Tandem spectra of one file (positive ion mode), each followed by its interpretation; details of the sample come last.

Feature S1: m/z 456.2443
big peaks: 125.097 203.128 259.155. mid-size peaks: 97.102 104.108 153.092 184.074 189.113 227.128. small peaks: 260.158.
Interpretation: Likely formula C19H34O11 ([M+NH4]+, ion C19H38NO11+). Class: Glycerolipids. (p = 0.97). tR 339 s.
Assigned peaks: 259.155 C13H23O5+ | 227.128 C12H19O4+ | 203.128 C10H19O4+ | 189.113 C9H17O4+ | 184.074 C9H12O4+• | 153.092 C9H13O2+ | 97.102 C7H13+

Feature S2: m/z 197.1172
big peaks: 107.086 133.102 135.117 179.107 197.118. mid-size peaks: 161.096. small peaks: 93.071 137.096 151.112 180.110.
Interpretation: [M+H]+, C11H16O3, C1C(O)CC2(C)OC(=O)C=C2C1(C)C, Loliolide [level 2]. (Benzofurans). tR 376 s.
Assigned peaks: 197.118 C11H17O3+ (precursor) | 179.107 C11H15O2+ | 161.096 C11H13O+ | 151.112 C10H15O+ | 107.086 C8H11+ | 93.071 C7H9+

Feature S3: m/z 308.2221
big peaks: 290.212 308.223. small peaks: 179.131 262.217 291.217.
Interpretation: Likely formula C18H29NO3 ([M+H]+, ion C18H30NO3+). (p = 0.99). tR 394 s.
Assigned peaks: 308.223 C18H30NO3+ (precursor) | 290.212 C18H28NO2+ | 262.217 C17H28NO+
Chance of each structure for C18H29NO3 [M+H]+: 0.06 1-hydroxy-12-(5-hydroxy-6-methylpyridin-2-yl)dodecan-6-one, Cc1nc(CCCCCCC(=O)CCCCCO)ccc1O | 0.04 12-(4-hydroxyanilino)dodecanoic acid, O=C(O)CCCCCCCCCCCNc1ccc(O)cc1 | 0.03 O=C(O)CC1(CN2CC3(CCCCC3)CC2=O)CCCCC1 | 0.87 something else

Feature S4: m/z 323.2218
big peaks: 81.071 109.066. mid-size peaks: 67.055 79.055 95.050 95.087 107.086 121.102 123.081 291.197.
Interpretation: Formula only (level 4): ion C19H31O4+; adduct uncertain. tR 421 s.
Assigned peaks: 291.197 C18H27O3+ | 109.066 C7H9O+ | 107.086 C8H11+ | 95.087 C7H11+ | 95.050 C6H7O+ | 81.071 C6H9+ | 79.055 C6H7+ | 67.055 C5H7+

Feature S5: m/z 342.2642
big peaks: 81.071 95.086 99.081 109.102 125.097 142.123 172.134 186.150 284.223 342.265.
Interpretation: Ion formula C19H36NO4+; adduct and structure open. (p = 0.92). tR 427 s.
Assigned peaks: 342.265 C19H36NO4+ (precursor) | 284.223 C16H30NO3+ | 186.150 C10H20NO2+ | 172.134 C9H18NO2+ | 142.123 C8H16NO+ | 109.102 C8H13+ | 99.081 C6H11O+ | 95.086 C7H11+ | 81.071 C6H9+

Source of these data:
Source given for the study: environmental samples
Study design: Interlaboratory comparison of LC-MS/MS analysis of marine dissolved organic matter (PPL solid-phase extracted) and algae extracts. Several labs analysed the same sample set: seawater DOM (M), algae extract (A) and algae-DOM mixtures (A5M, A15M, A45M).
Sample: method: laboratory 12; material: algae extract; extract: PPL solid-phase extraction
Study: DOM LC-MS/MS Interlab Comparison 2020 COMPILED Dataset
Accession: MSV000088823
